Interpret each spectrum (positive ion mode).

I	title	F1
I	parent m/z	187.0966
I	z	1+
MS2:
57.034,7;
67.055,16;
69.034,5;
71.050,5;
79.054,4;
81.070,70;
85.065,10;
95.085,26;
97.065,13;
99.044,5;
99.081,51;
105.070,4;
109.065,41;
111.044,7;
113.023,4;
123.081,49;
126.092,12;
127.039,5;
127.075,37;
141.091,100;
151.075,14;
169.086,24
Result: Likely formula C9H14O4 ([M+H]+, ion C9H15O4+). Retention time: 0.6 min.
Peaks: m/z 169.086 C9H13O3+ (loss of H2O); m/z 151.075 C9H11O2+ (loss of 2 H2O); m/z 141.091 C8H13O2+ (loss of CH2O2); m/z 127.075 C7H11O2+ (loss of C2H4O2); m/z 127.039 C6H7O3+ (loss of C3H8O); m/z 123.081 C8H11O+ (loss of CH2O2 + H2O); m/z 113.023 C5H5O3+ (loss of C4H10O); m/z 111.044 C6H7O2+ (loss of C3H8O2); m/z 109.065 C7H9O+ (loss of C2H6O3); m/z 105.070 C8H9+ (loss of CH6O4); m/z 99.081 C6H11O+ (loss of C3H4O3); m/z 99.044 C5H7O2+ (loss of C4H8O2); m/z 97.065 C6H9O+ (loss of C3H6O3); m/z 95.085 C7H11+ (loss of C2H4O4); m/z 85.065 C5H9O+ (loss of C4H6O3); m/z 81.070 C6H9+ (loss of C3H6O4); m/z 79.054 C6H7+ (loss of C3H8O4); m/z 71.050 C4H7O+ (loss of C5H8O3); m/z 69.034 C4H5O+ (loss of C5H10O3); m/z 67.055 C5H7+ (loss of C4H8O4); m/z 57.034 C3H5O+ (loss of C6H10O3)

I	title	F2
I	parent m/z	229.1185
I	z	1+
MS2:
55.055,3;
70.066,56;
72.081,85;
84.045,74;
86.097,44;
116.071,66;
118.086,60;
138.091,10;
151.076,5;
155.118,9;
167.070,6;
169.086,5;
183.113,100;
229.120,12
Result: Ion formula C10H17N2O4+; adduct and structure open. Class: Carboxylic acids and derivatives. Retention time: 0.6 min.
Peaks: m/z 229.120 precursor; m/z 183.113 C9H15N2O2+ (loss of CH2O2); m/z 169.086 C9H13O3+ (loss of CH4N2O); m/z 167.070 C9H11O3+ (loss of CH6N2O); m/z 155.118 C8H15N2O+ (loss of C2H2O3); m/z 151.076 C9H11O2+ (loss of CH6N2O2); m/z 138.091 C8H12NO+ (loss of C2H5NO3); m/z 118.086 C5H12NO2+ (loss of C5H5NO2); m/z 116.071 C5H10NO2+ (loss of C5H7NO2); m/z 86.097 C5H12N+ (loss of C5H5NO4); m/z 84.045 C4H6NO+ (loss of C6H11NO3); m/z 72.081 C4H10N+ (loss of C6H7NO4); m/z 70.066 C4H8N+ (loss of C6H9NO4)
Chance of each structure for C10H16N2O4 [M+H]+: Pyroglutamylvaline, CC(C)C(NC(=O)C1CCC(=O)N1)C(=O)O (29%); 3-(3,6-dioxo-5-propan-2-ylpiperazin-2-yl)propanoic acid, CC(C)C1NC(=O)C(CCC(=O)O)NC1=O (7%); other (64%)

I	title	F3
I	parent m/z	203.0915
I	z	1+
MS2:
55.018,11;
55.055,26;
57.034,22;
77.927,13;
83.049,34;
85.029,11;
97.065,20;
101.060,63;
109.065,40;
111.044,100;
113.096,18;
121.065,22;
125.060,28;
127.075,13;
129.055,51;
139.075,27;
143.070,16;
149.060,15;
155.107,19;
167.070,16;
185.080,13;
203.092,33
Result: Ion formula C9H15O5+; adduct and structure open. Retention time: 0.7 min.
Peaks: m/z 203.092 precursor; m/z 185.080 C9H13O4+ (loss of H2O); m/z 167.070 C9H11O3+ (loss of 2 H2O); m/z 149.060 C9H9O2+ (loss of 3 H2O); m/z 143.070 C7H11O3+ (loss of C2H4O2); m/z 139.075 C8H11O2+ (loss of CH2O2 + H2O); m/z 129.055 C6H9O3+ (loss of C3H6O2); m/z 127.075 C7H11O2+ (loss of C2H4O3); m/z 125.060 C7H9O2+ (loss of C2H6O3); m/z 121.065 C8H9O+ (loss of CH6O4); m/z 113.096 C7H13O+ (loss of C2H2O4); m/z 111.044 C6H7O2+ (loss of C3H8O3); m/z 109.065 C7H9O+ (loss of C2H6O4); m/z 101.060 C5H9O2+ (loss of C4H6O3); m/z 97.065 C6H9O+ (loss of C3H6O4); m/z 85.029 C4H5O2+ (loss of C5H10O3); m/z 83.049 C5H7O+ (loss of C4H8O4); m/z 57.034 C3H5O+ (loss of C6H10O4); m/z 55.055 C4H7+ (loss of C5H8O5); m/z 55.018 C3H3O+ (loss of C6H12O4)

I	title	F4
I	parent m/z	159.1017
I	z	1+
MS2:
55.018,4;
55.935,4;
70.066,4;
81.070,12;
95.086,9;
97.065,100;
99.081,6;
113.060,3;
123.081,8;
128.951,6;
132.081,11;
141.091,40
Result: Likely formula C8H14O3 ([M+H]+, ion C8H15O3+). Retention time: 0.8 min.
Peaks: m/z 141.091 C8H13O2+ (loss of H2O); m/z 123.081 C8H11O+ (loss of 2 H2O); m/z 99.081 C6H11O+ (loss of C2H4O2); m/z 97.065 C6H9O+ (loss of C2H6O2); m/z 95.086 C7H11+ (loss of CH2O2 + H2O); m/z 81.070 C6H9+ (loss of C2H6O3)

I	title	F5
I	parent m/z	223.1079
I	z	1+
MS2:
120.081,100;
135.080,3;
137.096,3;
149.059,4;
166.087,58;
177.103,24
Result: [M+H]+ of C11H14N2O3: Glycyl-phenylalanine, NCC(=O)NC(Cc1ccccc1)C(=O)O, or an isomer much like it. Class: Carboxylic acids and derivatives. Retention time: 0.9 min.
Peaks: m/z 177.103 C10H13N2O+ (loss of CH2O2); m/z 166.087 C9H12NO2+ (loss of C2H3NO); m/z 149.059 C9H9O2+ (loss of C2H6N2O); m/z 120.081 C8H10N+ (loss of C3H5NO3)
Chance of each structure for C11H14N2O3 [M+H]+: Glycyl-phenylalanine, NCC(=O)NC(Cc1ccccc1)C(=O)O (93%); other (7%)

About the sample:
Source: Homo sapiens
MS platform: Q Exactive
Material: skin swab
Dataset: Pharm vs Control Skin study
Accession: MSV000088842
